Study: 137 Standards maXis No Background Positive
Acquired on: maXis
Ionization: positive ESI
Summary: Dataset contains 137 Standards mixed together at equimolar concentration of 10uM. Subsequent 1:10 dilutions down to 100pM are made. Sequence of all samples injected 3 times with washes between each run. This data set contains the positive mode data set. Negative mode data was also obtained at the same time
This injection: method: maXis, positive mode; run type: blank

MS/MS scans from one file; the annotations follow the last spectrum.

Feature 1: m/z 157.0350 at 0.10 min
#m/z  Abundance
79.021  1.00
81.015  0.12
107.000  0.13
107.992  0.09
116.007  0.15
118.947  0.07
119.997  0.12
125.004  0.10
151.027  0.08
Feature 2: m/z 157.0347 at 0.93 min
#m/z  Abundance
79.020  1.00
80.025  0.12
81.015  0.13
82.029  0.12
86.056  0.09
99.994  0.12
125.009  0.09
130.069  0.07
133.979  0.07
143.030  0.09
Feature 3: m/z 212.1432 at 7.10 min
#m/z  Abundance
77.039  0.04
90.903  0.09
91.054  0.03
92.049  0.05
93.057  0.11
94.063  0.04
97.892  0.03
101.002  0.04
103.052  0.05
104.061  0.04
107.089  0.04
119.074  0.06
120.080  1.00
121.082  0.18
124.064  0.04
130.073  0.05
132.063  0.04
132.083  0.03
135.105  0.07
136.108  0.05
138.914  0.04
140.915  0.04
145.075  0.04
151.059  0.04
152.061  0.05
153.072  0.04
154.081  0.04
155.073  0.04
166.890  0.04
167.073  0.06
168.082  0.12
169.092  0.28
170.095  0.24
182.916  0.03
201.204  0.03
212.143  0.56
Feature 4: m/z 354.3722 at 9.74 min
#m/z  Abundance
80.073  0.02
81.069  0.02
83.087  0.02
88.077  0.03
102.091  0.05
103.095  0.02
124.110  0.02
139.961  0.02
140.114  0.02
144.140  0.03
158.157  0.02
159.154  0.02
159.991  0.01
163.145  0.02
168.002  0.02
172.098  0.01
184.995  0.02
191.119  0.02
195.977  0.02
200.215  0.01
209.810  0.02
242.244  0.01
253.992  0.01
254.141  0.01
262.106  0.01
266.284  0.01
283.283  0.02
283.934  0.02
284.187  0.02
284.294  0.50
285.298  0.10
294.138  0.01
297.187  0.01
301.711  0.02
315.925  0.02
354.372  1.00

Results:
1 (157.0350): The ion is C4H13O2S2+.
Assigned peaks: m/z 79.021 C2H7OS+ loss of C2H6OS
2 (157.0347): The ion is C4H13O2S2+.
Assigned peaks: m/z 79.020 C2H7OS+ loss of C2H6OS; m/z 125.009 C3H9OS2+ loss of CH4O
3 (212.1432): C15H18N+; most likely C15H17N as [M+H]+. No structure assigned. Confidence 0.92.
Assigned peaks: m/z 92.049 C6H6N+; m/z 93.057 C6H7N+•; m/z 120.080 C8H10N+ loss of C7H8; m/z 170.095 C12H12N+ loss of C3H6; m/z 212.143 precursor
Possible structures for C15H17N [M+H]+ (probability): N-phenyl-4-propan-2-ylaniline, CC(C)c1ccc(Nc2ccccc2)cc1 0.31; N-phenyl-3-propan-2-ylaniline, CC(C)c1cccc(Nc2ccccc2)c1 0.07; something else 0.62
4 (354.3722): C23H48NO+; most likely C23H47NO as [M+H]+. No structure assigned. Confidence 0.96.
Assigned peaks: m/z 102.091 C5H12NO+; m/z 284.294 C18H38NO+ loss of C5H10; m/z 354.372 precursor
Possible structures for C23H47NO [M+H]+ (probability): amylamine-C18:0, CCCCCCCCCCCCCCCCCC(=O)NCCCCC 0.08; N-(3-methylbutyl)octadecanamide, CCCCCCCCCCCCCCCCCC(=O)NCCC(C)C 0.07; something else 0.85
